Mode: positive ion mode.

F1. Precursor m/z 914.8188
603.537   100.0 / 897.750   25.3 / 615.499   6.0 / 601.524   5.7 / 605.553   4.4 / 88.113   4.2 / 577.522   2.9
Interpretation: Likely formula C58H104O6 ([M+NH4]+, ion C58H108NO6+). Likely class: Glycerolipids. Estimated probability 0.99. RT = 10.0 min.
Peaks: m/z 603.537 C39H71O4+; m/z 605.553 C39H73O4+; m/z 615.499 C39H67O5+

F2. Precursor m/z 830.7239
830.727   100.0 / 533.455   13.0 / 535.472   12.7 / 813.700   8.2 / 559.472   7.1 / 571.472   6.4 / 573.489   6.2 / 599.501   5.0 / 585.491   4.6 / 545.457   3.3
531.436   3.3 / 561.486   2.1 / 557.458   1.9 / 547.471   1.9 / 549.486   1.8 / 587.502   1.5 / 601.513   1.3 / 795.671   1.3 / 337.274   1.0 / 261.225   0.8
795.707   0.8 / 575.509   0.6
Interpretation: [M+NH4]+ of TG 49:4, C52H92O6 (rule-based lipid annotation). RT = 9.8 min.
Peaks: m/z 337.274 C21H37O3+; m/z 533.455 C34H61O4+; m/z 535.472 C34H63O4+; m/z 545.457 C35H61O4+; m/z 547.471 C35H63O4+; m/z 549.486 C35H65O4+; m/z 557.458 C36H61O4+; m/z 559.472 C36H63O4+; m/z 561.486 C36H65O4+; m/z 571.472 C37H63O4+; m/z 573.489 C37H65O4+; m/z 587.502 C38H67O4+; m/z 599.501 C39H67O4+; m/z 813.700 C52H93O6+ (loss of NH3); m/z 830.727 C52H96NO6+ (precursor)

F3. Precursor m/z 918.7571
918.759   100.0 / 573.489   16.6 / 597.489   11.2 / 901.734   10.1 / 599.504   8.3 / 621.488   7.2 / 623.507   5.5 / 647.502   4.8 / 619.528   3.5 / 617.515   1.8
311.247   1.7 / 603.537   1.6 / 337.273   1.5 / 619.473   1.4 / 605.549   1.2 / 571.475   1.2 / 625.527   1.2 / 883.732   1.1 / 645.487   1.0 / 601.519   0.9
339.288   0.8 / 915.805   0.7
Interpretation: [M+NH4]+ of TG 56:9, C59H96O6 (rule-based lipid annotation). RT = 9.8 min.
Peaks: m/z 337.273 C21H37O3+; m/z 339.288 C21H39O3+; m/z 573.489 C37H65O4+; m/z 597.489 C39H65O4+; m/z 599.504 C39H67O4+; m/z 601.519 C39H69O4+; m/z 603.537 C39H71O4+; m/z 605.549 C39H73O4+; m/z 617.515 C39H69O5+; m/z 619.473 C41H63O4+; m/z 619.528 C39H71O5+; m/z 621.488 C41H65O4+; m/z 623.507 C41H67O4+; m/z 645.487 C43H65O4+; m/z 647.502 C43H67O4+; m/z 918.759 C59H100NO6+ (precursor)

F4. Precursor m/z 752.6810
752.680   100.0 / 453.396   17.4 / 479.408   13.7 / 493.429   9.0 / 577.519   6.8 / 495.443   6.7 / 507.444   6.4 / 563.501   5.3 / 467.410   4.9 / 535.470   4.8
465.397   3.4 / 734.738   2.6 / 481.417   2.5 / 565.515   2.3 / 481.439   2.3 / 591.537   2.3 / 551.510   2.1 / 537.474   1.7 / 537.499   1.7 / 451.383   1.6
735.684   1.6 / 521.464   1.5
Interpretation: Level 3: TG 43:1 | C46H86O6 | [M+NH4]+. RT = 9.7 min.
Peaks: m/z 453.396 C28H53O4+; m/z 467.410 C29H55O4+; m/z 479.408 C30H55O4+; m/z 495.443 C31H59O4+; m/z 507.444 C32H59O4+; m/z 535.470 C34H63O4+; m/z 563.501 C36H67O4+ (loss of C10H23NO2); m/z 577.519 C37H69O4+ (loss of C9H21NO2); m/z 591.537 C38H71O4+ (loss of C8H19NO2); m/z 752.680 C46H90NO6+ (precursor)

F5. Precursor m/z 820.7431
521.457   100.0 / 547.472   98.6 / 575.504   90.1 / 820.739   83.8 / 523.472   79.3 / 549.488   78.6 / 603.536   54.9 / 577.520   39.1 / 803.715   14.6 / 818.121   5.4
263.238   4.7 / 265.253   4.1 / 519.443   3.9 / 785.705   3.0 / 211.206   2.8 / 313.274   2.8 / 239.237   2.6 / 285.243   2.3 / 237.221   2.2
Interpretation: triacylglycerol; TG 48:2; C51H94O6; [M+NH4]+. Only the total of carbons and double bonds is known. RT = 10.1 min.
Peaks: m/z 263.238 C18H31O+; m/z 265.253 C18H33O+; m/z 521.457 C33H61O4+; m/z 523.472 C33H63O4+; m/z 547.472 C35H63O4+; m/z 549.488 C35H65O4+; m/z 575.504 C37H67O4+; m/z 577.520 C37H69O4+; m/z 603.536 C39H71O4+; m/z 803.715 C51H95O6+ (loss of NH3); m/z 820.739 C51H98NO6+ (precursor)

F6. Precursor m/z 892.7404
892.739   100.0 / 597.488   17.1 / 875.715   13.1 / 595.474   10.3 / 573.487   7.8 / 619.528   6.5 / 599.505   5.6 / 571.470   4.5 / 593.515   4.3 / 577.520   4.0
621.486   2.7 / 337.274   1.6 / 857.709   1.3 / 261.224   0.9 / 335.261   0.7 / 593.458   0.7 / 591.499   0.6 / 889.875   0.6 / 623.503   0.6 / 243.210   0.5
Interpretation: Lipid: TG 54:8 (C57H94O6, [M+NH4]+). RT = 9.7 min.
Peaks: m/z 337.274 C21H37O3+; m/z 571.470 C37H63O4+; m/z 573.487 C37H65O4+; m/z 577.520 C37H69O4+; m/z 593.458 C39H61O4+; m/z 593.515 C37H69O5+; m/z 595.474 C39H63O4+; m/z 597.488 C39H65O4+; m/z 599.505 C39H67O4+; m/z 619.528 C39H71O5+; m/z 621.486 C41H65O4+; m/z 875.715 C57H95O6+ (loss of NH3); m/z 892.739 C57H98NO6+ (precursor)

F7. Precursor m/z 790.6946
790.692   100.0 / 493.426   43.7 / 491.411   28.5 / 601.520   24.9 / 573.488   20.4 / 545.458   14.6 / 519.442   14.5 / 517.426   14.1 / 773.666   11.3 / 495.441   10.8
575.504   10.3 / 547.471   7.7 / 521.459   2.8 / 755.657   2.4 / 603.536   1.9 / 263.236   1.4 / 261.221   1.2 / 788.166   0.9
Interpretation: Level 3: TG 46:3 | C49H88O6 | [M+NH4]+. RT = 9.6 min.
Peaks: m/z 491.411 C31H55O4+; m/z 493.426 C31H57O4+; m/z 495.441 C31H59O4+; m/z 517.426 C33H57O4+; m/z 519.442 C33H59O4+; m/z 521.459 C33H61O4+; m/z 545.458 C35H61O4+; m/z 547.471 C35H63O4+; m/z 573.488 C37H65O4+; m/z 575.504 C37H67O4+; m/z 601.520 C39H69O4+ (loss of C10H23NO2); m/z 603.536 C39H71O4+ (loss of C10H21NO2); m/z 755.657 C49H87O5+ (loss of H2O + NH3); m/z 773.666 C49H89O6+ (loss of NH3); m/z 790.692 C49H92NO6+ (precursor)

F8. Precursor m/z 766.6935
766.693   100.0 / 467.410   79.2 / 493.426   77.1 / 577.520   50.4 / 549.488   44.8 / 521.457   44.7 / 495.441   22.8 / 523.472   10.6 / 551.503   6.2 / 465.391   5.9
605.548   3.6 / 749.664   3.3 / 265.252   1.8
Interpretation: [M+NH4]+ of TG 44:1, C47H88O6 (rule-based lipid annotation). RT = 9.8 min.
Peaks: m/z 467.410 C29H55O4+; m/z 493.426 C31H57O4+; m/z 495.441 C31H59O4+; m/z 521.457 C33H61O4+; m/z 523.472 C33H63O4+; m/z 549.488 C35H65O4+; m/z 551.503 C35H67O4+; m/z 577.520 C37H69O4+ (loss of C10H23NO2); m/z 605.548 C39H73O4+ (loss of C8H19NO2); m/z 749.664 C47H89O6+ (loss of NH3); m/z 766.693 C47H92NO6+ (precursor)

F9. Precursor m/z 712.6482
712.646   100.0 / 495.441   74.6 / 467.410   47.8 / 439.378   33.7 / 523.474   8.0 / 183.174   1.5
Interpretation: Level 3: TG 40:0 | C43H82O6 | [M+NH4]+. RT = 9.4 min.
Peaks: m/z 439.378 C27H51O4+; m/z 467.410 C29H55O4+; m/z 495.441 C31H59O4+; m/z 523.474 C33H63O4+ (loss of C10H23NO2); m/z 712.646 C43H86NO6+ (precursor)

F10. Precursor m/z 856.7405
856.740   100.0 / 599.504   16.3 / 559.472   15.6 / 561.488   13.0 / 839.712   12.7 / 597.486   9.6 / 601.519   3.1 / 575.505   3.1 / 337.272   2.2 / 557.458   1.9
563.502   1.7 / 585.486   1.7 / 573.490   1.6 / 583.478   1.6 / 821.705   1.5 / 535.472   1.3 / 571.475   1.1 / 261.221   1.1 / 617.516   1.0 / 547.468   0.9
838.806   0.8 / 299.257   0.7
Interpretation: Level 3: TG 51:5 | C54H94O6 | [M+NH4]+. RT = 9.9 min.
Peaks: m/z 261.221 C18H29O+; m/z 299.257 C18H35O3+; m/z 535.472 C34H63O4+; m/z 557.458 C36H61O4+; m/z 559.472 C36H63O4+; m/z 561.488 C36H65O4+; m/z 563.502 C36H67O4+; m/z 571.475 C37H63O4+; m/z 573.490 C37H65O4+; m/z 575.505 C37H67O4+; m/z 585.486 C38H65O4+; m/z 597.486 C39H65O4+; m/z 599.504 C39H67O4+; m/z 601.519 C39H69O4+; m/z 617.516 C39H69O5+; m/z 821.705 C54H93O5+ (loss of H2O + NH3); m/z 839.712 C54H95O6+ (loss of NH3); m/z 856.740 C54H98NO6+ (precursor)

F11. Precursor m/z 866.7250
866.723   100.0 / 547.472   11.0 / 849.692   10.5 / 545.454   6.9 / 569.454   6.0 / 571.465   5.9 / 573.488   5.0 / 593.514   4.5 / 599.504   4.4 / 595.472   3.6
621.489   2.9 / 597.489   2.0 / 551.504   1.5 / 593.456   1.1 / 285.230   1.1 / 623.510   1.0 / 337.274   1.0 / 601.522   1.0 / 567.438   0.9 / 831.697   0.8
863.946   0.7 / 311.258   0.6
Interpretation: [M+NH4]+ of TG 52:7, C55H92O6 (rule-based lipid annotation). RT = 9.7 min.
Peaks: m/z 311.258 C19H35O3+; m/z 337.274 C21H37O3+; m/z 545.454 C35H61O4+; m/z 547.472 C35H63O4+; m/z 551.504 C35H67O4+; m/z 567.438 C37H59O4+; m/z 573.488 C37H65O4+; m/z 593.456 C39H61O4+; m/z 593.514 C37H69O5+; m/z 595.472 C39H63O4+; m/z 597.489 C39H65O4+; m/z 599.504 C39H67O4+; m/z 621.489 C41H65O4+; m/z 866.723 C55H96NO6+ (precursor)

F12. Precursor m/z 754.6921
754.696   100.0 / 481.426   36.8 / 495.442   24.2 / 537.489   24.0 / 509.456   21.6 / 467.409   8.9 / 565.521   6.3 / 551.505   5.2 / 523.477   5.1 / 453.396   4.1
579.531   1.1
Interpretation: Level 3: TG 43:0 | C46H88O6 | [M+NH4]+. RT = 9.9 min.
Peaks: m/z 453.396 C28H53O4+; m/z 467.409 C29H55O4+; m/z 481.426 C30H57O4+; m/z 495.442 C31H59O4+; m/z 509.456 C32H61O4+; m/z 537.489 C34H65O4+; m/z 551.505 C35H67O4+; m/z 565.521 C36H69O4+ (loss of C10H23NO2); m/z 754.696 C46H92NO6+ (precursor)

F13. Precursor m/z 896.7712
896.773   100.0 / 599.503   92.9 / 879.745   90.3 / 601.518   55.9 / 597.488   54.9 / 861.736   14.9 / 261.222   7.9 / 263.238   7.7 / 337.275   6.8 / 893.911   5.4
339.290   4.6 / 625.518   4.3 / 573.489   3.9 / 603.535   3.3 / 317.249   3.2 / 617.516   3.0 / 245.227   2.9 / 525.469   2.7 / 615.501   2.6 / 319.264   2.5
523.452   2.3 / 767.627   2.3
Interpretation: Lipid: TG 54:6 (C57H98O6, [M+NH4]+). RT = 10.0 min.
Peaks: m/z 261.222 C18H29O+; m/z 263.238 C18H31O+; m/z 337.275 C21H37O3+; m/z 339.290 C21H39O3+; m/z 573.489 C37H65O4+; m/z 597.488 C39H65O4+; m/z 599.503 C39H67O4+; m/z 601.518 C39H69O4+; m/z 625.518 C41H69O4+; m/z 861.736 C57H97O5+ (loss of H2O + NH3); m/z 879.745 C57H99O6+ (loss of NH3); m/z 896.773 C57H102NO6+ (precursor)

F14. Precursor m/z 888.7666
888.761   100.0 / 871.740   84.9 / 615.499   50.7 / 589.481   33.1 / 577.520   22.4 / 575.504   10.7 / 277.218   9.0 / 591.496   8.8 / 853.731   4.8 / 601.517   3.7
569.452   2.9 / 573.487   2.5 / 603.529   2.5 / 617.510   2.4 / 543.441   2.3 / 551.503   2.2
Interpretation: Likely formula C55H98O7 ([M+NH4]+, ion C55H102NO7+). Likely class: Glycerolipids. Estimated probability 1.00. RT = 9.5 min.
Peaks: m/z 575.504 C37H67O4+; m/z 577.520 C37H69O4+; m/z 589.481 C37H65O5+; m/z 591.496 C37H67O5+; m/z 601.517 C39H69O4+; m/z 615.499 C39H67O5+; m/z 853.731 C55H97O6+ (loss of H2O + NH3); m/z 871.740 C55H99O7+ (loss of NH3); m/z 888.761 C55H102NO7+ (precursor)

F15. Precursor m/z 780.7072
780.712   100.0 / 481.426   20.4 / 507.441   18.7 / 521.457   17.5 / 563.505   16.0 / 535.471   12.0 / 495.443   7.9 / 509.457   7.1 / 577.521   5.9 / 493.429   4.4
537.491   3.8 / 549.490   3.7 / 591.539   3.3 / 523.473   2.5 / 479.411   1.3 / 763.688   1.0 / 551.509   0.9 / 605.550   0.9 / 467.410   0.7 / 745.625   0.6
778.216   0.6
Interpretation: Lipid: TG 45:1 (C48H90O6, [M+NH4]+). RT = 9.9 min.
Peaks: m/z 479.411 C30H55O4+; m/z 481.426 C30H57O4+; m/z 495.443 C31H59O4+; m/z 507.441 C32H59O4+; m/z 509.457 C32H61O4+; m/z 521.457 C33H61O4+; m/z 523.473 C33H63O4+; m/z 535.471 C34H63O4+; m/z 537.491 C34H65O4+; m/z 549.490 C35H65O4+; m/z 563.505 C36H67O4+; m/z 577.521 C37H69O4+; m/z 605.550 C39H73O4+ (loss of C9H21NO2); m/z 780.712 C48H94NO6+ (precursor)

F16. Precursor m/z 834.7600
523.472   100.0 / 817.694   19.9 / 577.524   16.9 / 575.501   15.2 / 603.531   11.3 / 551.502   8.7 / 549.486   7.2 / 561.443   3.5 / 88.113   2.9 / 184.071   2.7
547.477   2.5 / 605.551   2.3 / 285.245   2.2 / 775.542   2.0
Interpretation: triacylglycerol; TG 49:2; C52H96O6; [M+NH4]+. RT = 9.6 min.
Peaks: m/z 523.472 C33H63O4+; m/z 549.486 C35H65O4+; m/z 551.502 C35H67O4+; m/z 575.501 C37H67O4+

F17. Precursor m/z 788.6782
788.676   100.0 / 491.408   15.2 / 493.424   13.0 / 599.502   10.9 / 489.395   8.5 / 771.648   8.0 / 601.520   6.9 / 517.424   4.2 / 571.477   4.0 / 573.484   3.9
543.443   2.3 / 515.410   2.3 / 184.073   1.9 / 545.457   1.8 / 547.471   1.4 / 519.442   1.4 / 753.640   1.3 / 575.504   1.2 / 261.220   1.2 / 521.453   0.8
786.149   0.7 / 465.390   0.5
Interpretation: Lipid: TG 46:4 (C49H86O6, [M+NH4]+). RT = 9.4 min.
Peaks: m/z 489.395 C31H53O4+; m/z 491.408 C31H55O4+; m/z 493.424 C31H57O4+; m/z 515.410 C33H55O4+; m/z 517.424 C33H57O4+; m/z 519.442 C33H59O4+; m/z 543.443 C35H59O4+; m/z 545.457 C35H61O4+; m/z 547.471 C35H63O4+; m/z 575.504 C37H67O4+; m/z 599.502 C39H67O4+ (loss of C10H23NO2); m/z 601.520 C39H69O4+ (loss of C10H21NO2); m/z 753.640 C49H85O5+ (loss of H2O + NH3); m/z 771.648 C49H87O6+ (loss of NH3); m/z 788.676 C49H90NO6+ (precursor)

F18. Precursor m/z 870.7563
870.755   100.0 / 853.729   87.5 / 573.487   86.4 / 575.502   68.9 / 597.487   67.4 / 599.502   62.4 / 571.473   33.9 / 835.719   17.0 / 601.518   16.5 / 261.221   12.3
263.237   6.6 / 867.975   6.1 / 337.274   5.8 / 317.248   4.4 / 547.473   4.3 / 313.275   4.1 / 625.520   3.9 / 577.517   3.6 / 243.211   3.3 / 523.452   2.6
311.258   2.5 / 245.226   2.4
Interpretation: Lipid: TG 52:5 (C55H96O6, [M+NH4]+). RT = 10.0 min.
Peaks: m/z 261.221 C18H29O+; m/z 263.237 C18H31O+; m/z 313.275 C19H37O3+; m/z 317.248 C21H33O2+; m/z 337.274 C21H37O3+; m/z 547.473 C35H63O4+; m/z 571.473 C37H63O4+; m/z 573.487 C37H65O4+; m/z 575.502 C37H67O4+; m/z 577.517 C37H69O4+; m/z 597.487 C39H65O4+; m/z 599.502 C39H67O4+; m/z 601.518 C39H69O4+; m/z 625.520 C41H69O4+; m/z 835.719 C55H95O5+ (loss of H2O + NH3); m/z 853.729 C55H97O6+ (loss of NH3); m/z 870.755 C55H100NO6+ (precursor)

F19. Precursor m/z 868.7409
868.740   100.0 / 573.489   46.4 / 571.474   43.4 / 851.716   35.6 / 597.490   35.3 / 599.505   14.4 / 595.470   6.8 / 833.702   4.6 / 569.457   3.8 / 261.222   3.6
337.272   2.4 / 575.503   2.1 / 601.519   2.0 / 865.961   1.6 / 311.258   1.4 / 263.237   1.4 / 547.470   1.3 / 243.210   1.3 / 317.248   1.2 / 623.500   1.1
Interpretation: [M+NH4]+ of TG 52:6, C55H94O6 (rule-based lipid annotation). RT = 9.8 min.
Peaks: m/z 261.222 C18H29O+; m/z 337.272 C21H37O3+; m/z 569.457 C37H61O4+; m/z 571.474 C37H63O4+; m/z 573.489 C37H65O4+; m/z 575.503 C37H67O4+; m/z 595.470 C39H63O4+; m/z 597.490 C39H65O4+; m/z 599.505 C39H67O4+; m/z 601.519 C39H69O4+; m/z 833.702 C55H93O5+ (loss of H2O + NH3); m/z 851.716 C55H95O6+ (loss of NH3); m/z 868.740 C55H98NO6+ (precursor)

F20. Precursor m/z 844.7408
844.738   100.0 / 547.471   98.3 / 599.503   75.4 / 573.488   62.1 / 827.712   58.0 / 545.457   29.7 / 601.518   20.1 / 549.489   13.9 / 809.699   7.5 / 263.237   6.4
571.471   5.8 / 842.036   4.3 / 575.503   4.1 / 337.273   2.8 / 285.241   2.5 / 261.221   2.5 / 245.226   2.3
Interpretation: Level 3: TG 50:4 | C53H94O6 | [M+NH4]+. RT = 9.9 min.
Peaks: m/z 263.237 C18H31O+; m/z 545.457 C35H61O4+; m/z 547.471 C35H63O4+; m/z 549.489 C35H65O4+; m/z 571.471 C37H63O4+; m/z 573.488 C37H65O4+; m/z 575.503 C37H67O4+; m/z 599.503 C39H67O4+; m/z 601.518 C39H69O4+; m/z 809.699 C53H93O5+ (loss of H2O + NH3); m/z 827.712 C53H95O6+ (loss of NH3); m/z 844.738 C53H98NO6+ (precursor)

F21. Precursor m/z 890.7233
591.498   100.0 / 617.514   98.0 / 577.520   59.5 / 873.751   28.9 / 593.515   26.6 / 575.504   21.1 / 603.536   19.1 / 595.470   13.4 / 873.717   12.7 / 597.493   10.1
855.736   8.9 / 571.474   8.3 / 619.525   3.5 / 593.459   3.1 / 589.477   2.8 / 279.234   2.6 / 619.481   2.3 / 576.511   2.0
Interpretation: Tentative composition C57H96NO6+. RT = 9.5 min.
Peaks: m/z 571.474 C37H63O4+; m/z 575.504 C37H67O4+; m/z 577.520 C37H69O4+; m/z 591.498 C37H67O5+; m/z 593.515 C37H69O5+; m/z 595.470 C39H63O4+; m/z 597.493 C42H63NO+•; m/z 603.536 C39H71O4+; m/z 617.514 C39H69O5+; m/z 873.717 C57H95NO5+•

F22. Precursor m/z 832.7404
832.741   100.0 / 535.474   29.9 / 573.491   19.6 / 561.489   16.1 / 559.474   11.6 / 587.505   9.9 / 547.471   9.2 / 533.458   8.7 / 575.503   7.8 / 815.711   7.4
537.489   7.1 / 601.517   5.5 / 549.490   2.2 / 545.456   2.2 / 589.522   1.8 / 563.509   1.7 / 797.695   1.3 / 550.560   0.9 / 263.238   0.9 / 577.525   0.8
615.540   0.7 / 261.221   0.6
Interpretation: triacylglycerol; TG 49:3; C52H94O6; [M+NH4]+. RT = 10.0 min.
Peaks: m/z 533.458 C34H61O4+; m/z 535.474 C34H63O4+; m/z 537.489 C34H65O4+; m/z 545.456 C35H61O4+; m/z 547.471 C35H63O4+; m/z 549.490 C35H65O4+; m/z 559.474 C36H63O4+; m/z 561.489 C36H65O4+; m/z 573.491 C37H65O4+; m/z 575.503 C37H67O4+; m/z 587.505 C38H67O4+; m/z 589.522 C38H69O4+; m/z 601.517 C39H69O4+; m/z 815.711 C52H95O6+ (loss of NH3); m/z 832.741 C52H98NO6+ (precursor)

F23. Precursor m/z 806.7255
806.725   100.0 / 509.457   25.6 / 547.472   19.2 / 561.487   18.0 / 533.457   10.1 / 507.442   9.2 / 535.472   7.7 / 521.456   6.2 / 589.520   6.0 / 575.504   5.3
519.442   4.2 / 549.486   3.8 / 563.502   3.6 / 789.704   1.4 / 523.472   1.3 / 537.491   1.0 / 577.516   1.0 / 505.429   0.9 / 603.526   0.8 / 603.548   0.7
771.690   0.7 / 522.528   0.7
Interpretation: triacylglycerol; TG 47:2; C50H92O6; [M+NH4]+. RT = 10.0 min.
Peaks: m/z 507.442 C32H59O4+; m/z 509.457 C32H61O4+; m/z 519.442 C33H59O4+; m/z 521.456 C33H61O4+; m/z 523.472 C33H63O4+; m/z 533.457 C34H61O4+; m/z 535.472 C34H63O4+; m/z 547.472 C35H63O4+; m/z 549.486 C35H65O4+; m/z 561.487 C36H65O4+; m/z 563.502 C36H67O4+; m/z 575.504 C37H67O4+; m/z 589.520 C38H69O4+; m/z 806.725 C50H96NO6+ (precursor)

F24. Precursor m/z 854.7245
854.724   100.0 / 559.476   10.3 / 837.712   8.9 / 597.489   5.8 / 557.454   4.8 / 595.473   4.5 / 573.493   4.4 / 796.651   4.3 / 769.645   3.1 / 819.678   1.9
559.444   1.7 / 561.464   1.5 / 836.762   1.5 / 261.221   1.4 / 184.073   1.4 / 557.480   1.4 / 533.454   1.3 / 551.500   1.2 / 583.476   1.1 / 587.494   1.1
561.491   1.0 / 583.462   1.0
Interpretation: [M+NH4]+ of TG 51:6, C54H92O6 (rule-based lipid annotation). RT = 9.7 min.
Peaks: m/z 261.221 C18H29O+; m/z 533.454 C34H61O4+; m/z 557.454 C36H61O4+; m/z 557.480 C33H65O6+; m/z 587.494 C37H65NO4+•; m/z 595.473 C39H63O4+; m/z 597.489 C39H65O4+; m/z 854.724 C54H96NO6+ (precursor)

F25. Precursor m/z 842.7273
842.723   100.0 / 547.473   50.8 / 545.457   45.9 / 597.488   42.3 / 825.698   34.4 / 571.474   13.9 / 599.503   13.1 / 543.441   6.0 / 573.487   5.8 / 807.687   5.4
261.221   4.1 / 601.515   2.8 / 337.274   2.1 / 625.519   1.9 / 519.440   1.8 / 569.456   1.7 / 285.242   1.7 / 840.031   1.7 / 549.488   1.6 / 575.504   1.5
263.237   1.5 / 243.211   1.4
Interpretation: [M+NH4]+ of TG 50:5, C53H92O6 (rule-based lipid annotation). RT = 9.7 min.
Peaks: m/z 261.221 C18H29O+; m/z 337.274 C21H37O3+; m/z 543.441 C35H59O4+; m/z 545.457 C35H61O4+; m/z 547.473 C35H63O4+; m/z 571.474 C37H63O4+; m/z 573.487 C37H65O4+; m/z 597.488 C39H65O4+; m/z 599.503 C39H67O4+; m/z 807.687 C53H91O5+ (loss of H2O + NH3); m/z 825.698 C53H93O6+ (loss of NH3); m/z 842.723 C53H96NO6+ (precursor)

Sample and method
Run details: run type: pooled QC
Project: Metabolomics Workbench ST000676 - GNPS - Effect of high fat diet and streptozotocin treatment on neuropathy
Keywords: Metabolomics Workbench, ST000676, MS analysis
